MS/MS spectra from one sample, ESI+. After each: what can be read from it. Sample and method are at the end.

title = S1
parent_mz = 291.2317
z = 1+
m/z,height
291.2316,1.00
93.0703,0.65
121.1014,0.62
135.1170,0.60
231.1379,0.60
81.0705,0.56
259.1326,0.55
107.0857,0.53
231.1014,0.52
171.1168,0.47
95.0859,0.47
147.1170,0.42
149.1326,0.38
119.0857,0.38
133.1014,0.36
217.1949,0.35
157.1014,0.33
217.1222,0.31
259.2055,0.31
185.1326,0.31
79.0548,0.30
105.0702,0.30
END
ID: Peaks explained: 135.1170 C10H15+, 121.1014 C9H13+, 107.0857 C8H11+, 95.0859 C7H11+, 93.0703 C7H9+, 81.0705 C6H9+. Ion formula C19H31O2+; adduct and structure open. Retention 8.8 min.

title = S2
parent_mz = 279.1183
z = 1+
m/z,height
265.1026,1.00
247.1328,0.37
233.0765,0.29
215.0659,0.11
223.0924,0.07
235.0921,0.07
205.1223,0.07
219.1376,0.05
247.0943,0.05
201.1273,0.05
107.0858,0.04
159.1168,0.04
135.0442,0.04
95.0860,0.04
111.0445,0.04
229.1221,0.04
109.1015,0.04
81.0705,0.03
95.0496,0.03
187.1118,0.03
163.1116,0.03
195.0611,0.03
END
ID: Unassigned. Retention 9.0 min.

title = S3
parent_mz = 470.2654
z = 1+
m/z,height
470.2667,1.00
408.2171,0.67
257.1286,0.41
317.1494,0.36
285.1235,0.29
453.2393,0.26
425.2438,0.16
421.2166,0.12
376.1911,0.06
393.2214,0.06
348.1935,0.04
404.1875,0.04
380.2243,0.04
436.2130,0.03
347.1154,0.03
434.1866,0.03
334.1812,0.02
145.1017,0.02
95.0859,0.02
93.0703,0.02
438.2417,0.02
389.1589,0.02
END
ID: Ion formula C26H36N3O5+; adduct and structure open. Retention 8.8 min.

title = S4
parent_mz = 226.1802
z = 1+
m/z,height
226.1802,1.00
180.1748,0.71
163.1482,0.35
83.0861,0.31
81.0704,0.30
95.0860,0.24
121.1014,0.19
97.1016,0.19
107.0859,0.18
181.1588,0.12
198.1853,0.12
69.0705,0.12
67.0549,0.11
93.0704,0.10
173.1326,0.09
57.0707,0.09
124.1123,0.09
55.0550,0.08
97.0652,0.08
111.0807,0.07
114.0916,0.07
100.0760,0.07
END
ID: Assigned ions: 180.1748 C12H22N+, 163.1482 C12H19+, 83.0861 C6H11+. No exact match. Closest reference: FA 13:1;O2 ([M+H-H2O]+ 227.1642), shifted by -0.9840 (+HN -O). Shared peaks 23, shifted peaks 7. Ion formula C13H24NO2+. Suggests O replaced by NH (such as acid to amide). The link is tentative. Retention 8.9 min.

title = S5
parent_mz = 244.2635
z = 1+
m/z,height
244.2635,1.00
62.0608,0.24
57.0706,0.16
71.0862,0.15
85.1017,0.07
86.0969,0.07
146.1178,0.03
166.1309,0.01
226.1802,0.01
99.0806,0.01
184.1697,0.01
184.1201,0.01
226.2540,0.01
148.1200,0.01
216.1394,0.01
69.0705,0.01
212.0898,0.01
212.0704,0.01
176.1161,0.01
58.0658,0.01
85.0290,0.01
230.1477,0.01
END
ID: Fragment formulas: 86.0969 C5H12N+, 85.1017 C6H13+, 71.0862 C5H11+, 62.0608 C2H8NO+, 57.0706 C4H9+. Ion C15H34NO+, likely [M+H]+ of C15H33NO; structure open. Retention 8.8 min.
Possible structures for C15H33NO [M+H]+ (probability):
2-(tridecan-2-ylamino)ethanol, CCCCCCCCCCCC(C)NCCO (0.15)
none of these (0.85)

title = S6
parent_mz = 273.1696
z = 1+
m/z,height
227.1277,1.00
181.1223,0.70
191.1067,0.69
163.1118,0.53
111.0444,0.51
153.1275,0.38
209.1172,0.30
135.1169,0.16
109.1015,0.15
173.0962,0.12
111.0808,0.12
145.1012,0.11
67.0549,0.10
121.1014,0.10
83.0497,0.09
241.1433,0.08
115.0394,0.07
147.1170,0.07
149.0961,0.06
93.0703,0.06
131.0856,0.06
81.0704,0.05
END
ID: Main product ions: 227.1277 C12H19O4+, 191.1067 C12H15O2+, 181.1223 C11H17O2+. Ion C14H25O5+, likely [M+H]+ of C14H24O5; structure open. Retention 8.8 min.

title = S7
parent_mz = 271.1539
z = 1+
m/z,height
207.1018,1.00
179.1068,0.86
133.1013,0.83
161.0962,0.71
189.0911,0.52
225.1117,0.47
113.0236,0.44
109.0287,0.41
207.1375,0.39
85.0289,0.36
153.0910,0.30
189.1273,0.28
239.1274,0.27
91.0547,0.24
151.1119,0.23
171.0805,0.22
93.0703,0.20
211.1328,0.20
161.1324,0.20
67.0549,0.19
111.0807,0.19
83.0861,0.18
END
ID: Assigned ions: 207.1018 C12H15O3+, 179.1068 C11H15O2+. Ion C14H23O5+, likely [M+H]+ of C14H22O5; structure open. Retention 8.8 min.
Possible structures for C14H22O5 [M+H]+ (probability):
dimethyl 4-oxododec-2-enedioate, COC(=O)C=CC(=O)CCCCCCCC(=O)OC (0.27)
none of these (0.73)

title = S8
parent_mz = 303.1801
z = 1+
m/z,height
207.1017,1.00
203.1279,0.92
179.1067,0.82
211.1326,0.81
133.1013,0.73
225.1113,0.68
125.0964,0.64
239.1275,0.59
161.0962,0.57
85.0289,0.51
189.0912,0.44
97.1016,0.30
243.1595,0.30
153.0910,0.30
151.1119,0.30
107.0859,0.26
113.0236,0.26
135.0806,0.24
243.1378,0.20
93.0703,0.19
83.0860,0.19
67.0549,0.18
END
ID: Assigned ions: 211.1326 C12H19O3+, 207.1017 C12H15O3+, 203.1279 C10H19O4+. Ion C15H27O6+, likely [M+H]+ of C15H26O6; structure open. Retention 8.8 min.

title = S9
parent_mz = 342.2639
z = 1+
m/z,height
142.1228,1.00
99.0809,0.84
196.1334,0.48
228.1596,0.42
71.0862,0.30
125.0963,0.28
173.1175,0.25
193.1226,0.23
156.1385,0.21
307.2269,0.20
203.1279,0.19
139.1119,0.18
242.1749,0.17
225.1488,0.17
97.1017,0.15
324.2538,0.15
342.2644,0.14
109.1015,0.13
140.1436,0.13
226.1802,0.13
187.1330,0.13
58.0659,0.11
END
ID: Main product ions: 228.1596 C12H22NO3+, 196.1334 C11H18NO2+, 142.1228 C8H16NO+, 125.0963 C8H13O+, 99.0809 C6H11O+, 71.0862 C5H11+. Best ion formula, uncertain: C19H36NO4+. Retention 8.8 min.

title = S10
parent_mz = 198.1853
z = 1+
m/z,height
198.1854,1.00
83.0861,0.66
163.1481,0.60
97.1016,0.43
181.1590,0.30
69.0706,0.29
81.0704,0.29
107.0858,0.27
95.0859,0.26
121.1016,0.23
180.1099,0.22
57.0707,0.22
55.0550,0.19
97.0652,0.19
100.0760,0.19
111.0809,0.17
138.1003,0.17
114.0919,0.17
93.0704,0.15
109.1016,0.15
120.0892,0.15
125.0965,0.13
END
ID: Peaks explained: 181.1590 C12H21O+, 163.1481 C12H19+, 97.1016 C7H13+, 83.0861 C6H11+. Ion formula C12H24NO+; adduct and structure open. Retention 8.9 min.

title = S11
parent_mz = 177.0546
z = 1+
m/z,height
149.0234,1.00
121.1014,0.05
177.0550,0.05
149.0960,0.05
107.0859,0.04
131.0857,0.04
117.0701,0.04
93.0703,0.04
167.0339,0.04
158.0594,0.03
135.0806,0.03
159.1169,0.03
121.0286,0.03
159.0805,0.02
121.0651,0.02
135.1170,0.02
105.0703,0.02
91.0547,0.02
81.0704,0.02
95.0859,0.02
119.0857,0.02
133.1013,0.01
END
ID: Ion formula C10H9O3+; adduct and structure open. Retention 8.9 min.
Possible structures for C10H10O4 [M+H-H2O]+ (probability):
Monoethyl phthalate, CCOC(=O)c1ccccc1C(=O)O (0.19)
none of these (0.81)

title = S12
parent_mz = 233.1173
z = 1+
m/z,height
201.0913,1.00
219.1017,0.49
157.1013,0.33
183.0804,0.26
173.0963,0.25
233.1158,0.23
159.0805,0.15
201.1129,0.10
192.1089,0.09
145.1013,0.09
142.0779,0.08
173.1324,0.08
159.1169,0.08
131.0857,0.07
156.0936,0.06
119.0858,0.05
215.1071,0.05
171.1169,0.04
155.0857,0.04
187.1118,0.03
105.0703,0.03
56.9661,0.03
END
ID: Main product ions: 219.1017 C13H15O3+, 201.0913 C13H13O2+, 183.0804 C13H11O+, 157.1013 C12H13+. Ion formula C14H17O3+; adduct and structure open. Retention 8.8 min.

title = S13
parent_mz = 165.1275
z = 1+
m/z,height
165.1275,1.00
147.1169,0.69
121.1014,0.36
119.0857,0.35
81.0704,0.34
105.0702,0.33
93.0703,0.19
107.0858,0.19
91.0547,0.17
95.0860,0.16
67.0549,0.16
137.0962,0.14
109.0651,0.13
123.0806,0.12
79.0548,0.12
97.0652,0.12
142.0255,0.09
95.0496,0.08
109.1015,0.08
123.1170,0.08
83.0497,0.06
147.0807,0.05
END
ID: Fragments: 147.1169 C11H15+, 121.1014 C9H13+, 119.0857 C9H11+, 105.0702 C8H9+, 93.0703 C7H9+, 81.0704 C6H9+. Ion formula C11H17O+; adduct and structure open. Possibly formed in the source. Retention 8.7 min.

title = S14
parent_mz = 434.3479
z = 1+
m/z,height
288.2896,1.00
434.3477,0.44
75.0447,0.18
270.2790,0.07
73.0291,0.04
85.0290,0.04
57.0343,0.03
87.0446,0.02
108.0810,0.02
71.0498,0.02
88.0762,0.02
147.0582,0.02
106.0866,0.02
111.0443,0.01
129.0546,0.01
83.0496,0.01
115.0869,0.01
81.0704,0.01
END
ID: Fragments: 288.2896 C17H38NO2+, 270.2790 C17H36NO+, 75.0447 C3H7O2+, 73.0291 C3H5O2+. Ion formula C23H48NO6+; adduct and structure open. Retention 8.7 min.

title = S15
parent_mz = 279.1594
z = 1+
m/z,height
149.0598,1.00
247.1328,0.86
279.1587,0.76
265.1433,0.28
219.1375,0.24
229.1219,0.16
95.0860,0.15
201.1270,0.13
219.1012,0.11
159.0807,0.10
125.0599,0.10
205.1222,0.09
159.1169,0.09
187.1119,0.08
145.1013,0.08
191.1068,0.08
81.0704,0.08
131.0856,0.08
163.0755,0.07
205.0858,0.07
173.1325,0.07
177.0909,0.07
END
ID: Ion formula C16H23O4+; adduct and structure open. Retention 8.6 min.

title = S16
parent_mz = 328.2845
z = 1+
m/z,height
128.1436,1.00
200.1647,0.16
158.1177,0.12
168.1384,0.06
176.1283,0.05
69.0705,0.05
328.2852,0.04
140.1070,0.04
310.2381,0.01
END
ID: Main product ions: 200.1647 C11H22NO2+, 176.1283 C8H18NO3+, 168.1384 C10H18NO+, 158.1177 C8H16NO2+, 128.1436 C8H18N+, 69.0705 C5H9+. Ion formula C19H38NO3+; adduct and structure open. Retention 8.7 min.

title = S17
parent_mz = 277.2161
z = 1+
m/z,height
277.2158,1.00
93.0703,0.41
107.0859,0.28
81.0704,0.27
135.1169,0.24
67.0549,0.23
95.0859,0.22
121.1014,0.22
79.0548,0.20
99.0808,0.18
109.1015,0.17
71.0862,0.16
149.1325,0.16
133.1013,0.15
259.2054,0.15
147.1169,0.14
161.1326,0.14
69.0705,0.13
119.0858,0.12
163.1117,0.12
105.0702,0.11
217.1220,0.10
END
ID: Fragment formulas: 135.1169 C10H15+, 107.0859 C8H11+, 95.0859 C7H11+, 93.0703 C7H9+, 81.0704 C6H9+, 67.0549 C5H7+. Ion formula C18H29O2+; adduct and structure open. Possibly formed in the source. Retention 8.7 min.

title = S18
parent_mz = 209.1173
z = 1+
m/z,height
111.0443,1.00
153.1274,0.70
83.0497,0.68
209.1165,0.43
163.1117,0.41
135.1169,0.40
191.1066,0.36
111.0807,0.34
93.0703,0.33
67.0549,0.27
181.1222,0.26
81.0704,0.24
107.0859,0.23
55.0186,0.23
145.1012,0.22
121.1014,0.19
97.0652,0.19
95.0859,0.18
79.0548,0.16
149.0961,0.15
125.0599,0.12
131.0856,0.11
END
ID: Assigned ions: 191.1066 C12H15O2+, 163.1117 C11H15O+, 153.1274 C10H17O+, 135.1169 C10H15+, 111.0443 C6H7O2+, 83.0497 C5H7O+. Ion formula C12H17O3+; adduct and structure open. Retention 8.9 min.

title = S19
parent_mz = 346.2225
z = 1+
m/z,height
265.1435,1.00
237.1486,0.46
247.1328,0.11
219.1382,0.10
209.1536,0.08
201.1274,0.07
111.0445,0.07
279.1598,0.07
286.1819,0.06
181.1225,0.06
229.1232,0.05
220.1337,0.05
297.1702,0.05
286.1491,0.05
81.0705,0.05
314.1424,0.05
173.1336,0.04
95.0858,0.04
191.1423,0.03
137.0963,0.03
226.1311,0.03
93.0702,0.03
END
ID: Main product ions: 265.1435 C15H21O4+, 237.1486 C14H21O3+. Ion C17H32NO6+, likely [M+NH4]+ of C17H28O6; structure open. Retention 8.8 min.

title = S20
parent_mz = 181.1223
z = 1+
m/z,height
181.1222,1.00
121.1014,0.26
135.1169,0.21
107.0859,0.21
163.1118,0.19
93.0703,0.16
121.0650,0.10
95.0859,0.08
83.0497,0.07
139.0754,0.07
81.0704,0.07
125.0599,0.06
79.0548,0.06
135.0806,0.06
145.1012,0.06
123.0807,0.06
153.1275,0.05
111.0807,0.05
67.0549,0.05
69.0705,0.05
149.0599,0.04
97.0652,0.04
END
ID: Formula C11H16O2, ion [M+H]+. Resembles Dihydroactinidiolide (C1CCC2(C)OC(=O)C=C2C1(C)C) but not peak for peak; possibly an isomer. Retention 9.0 min.

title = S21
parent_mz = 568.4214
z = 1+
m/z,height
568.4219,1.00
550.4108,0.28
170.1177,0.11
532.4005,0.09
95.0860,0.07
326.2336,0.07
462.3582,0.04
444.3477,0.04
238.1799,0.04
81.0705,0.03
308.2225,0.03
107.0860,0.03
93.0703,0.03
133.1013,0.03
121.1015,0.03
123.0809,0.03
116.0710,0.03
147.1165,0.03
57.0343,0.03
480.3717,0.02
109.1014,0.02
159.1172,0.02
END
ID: Main product ions: 550.4108 C32H56NO6+, 532.4005 C32H54NO5+, 170.1177 C9H16NO2+. Ion formula C32H58NO7+; adduct and structure open. Retention 8.9 min.

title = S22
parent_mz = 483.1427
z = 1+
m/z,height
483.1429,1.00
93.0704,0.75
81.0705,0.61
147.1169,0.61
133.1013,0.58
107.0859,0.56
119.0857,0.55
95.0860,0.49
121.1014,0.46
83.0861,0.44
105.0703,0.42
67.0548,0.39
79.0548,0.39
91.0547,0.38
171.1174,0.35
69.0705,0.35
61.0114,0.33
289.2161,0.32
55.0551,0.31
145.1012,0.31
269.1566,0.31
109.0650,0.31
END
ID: Fragment formulas: 147.1169 C11H15+, 133.1013 C10H13+, 93.0704 C7H9+, 81.0705 C6H9+. Level 4: C24H28O8 | [M+K]+. Retention 8.8 min.

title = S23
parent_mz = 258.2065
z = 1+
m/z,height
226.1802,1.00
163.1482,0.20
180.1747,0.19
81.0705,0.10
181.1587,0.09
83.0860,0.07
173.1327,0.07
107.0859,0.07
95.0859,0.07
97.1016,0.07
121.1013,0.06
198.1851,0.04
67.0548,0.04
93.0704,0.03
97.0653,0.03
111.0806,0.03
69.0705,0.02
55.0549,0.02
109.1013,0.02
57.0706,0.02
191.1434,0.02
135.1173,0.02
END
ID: Peaks explained: 226.1802 C13H24NO2+, 163.1482 C12H19+. Ion formula C14H28NO3+; adduct and structure open. Retention 8.9 min.

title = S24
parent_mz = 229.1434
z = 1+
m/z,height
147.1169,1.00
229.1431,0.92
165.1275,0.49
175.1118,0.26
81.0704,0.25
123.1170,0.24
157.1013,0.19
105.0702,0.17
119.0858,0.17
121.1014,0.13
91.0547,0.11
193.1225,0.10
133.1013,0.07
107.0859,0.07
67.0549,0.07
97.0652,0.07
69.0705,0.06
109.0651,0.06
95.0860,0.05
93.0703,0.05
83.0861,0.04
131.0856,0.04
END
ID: [M+H]+ of FA 12:2;O2, C12H20O4; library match, given at the level the spectrum supports. Retention 8.7 min.

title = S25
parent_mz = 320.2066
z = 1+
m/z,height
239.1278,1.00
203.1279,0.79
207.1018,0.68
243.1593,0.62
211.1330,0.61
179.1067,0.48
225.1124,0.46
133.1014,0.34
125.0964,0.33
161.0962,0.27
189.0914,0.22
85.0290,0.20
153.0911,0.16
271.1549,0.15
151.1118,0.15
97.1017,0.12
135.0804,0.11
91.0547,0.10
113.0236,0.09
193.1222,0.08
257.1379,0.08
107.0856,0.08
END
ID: Fragments: 239.1278 C13H19O4+, 203.1279 C10H19O4+. Ion C15H30NO6+, likely [M+NH4]+ of C15H26O6; structure open. Retention 8.8 min.

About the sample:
Source given for the study: dissolved organic matter
Acquired on: Q Exactive Plus
Preparation in this study: Solid-phase extraction (PPL) of DOM; LC-MS/MS on Q Exactive Plus, positive mode, MS2 acquisition.
Material: dissolved organic matter, PPL extract
Dataset: NIOZ data for DOM interlaboratory study
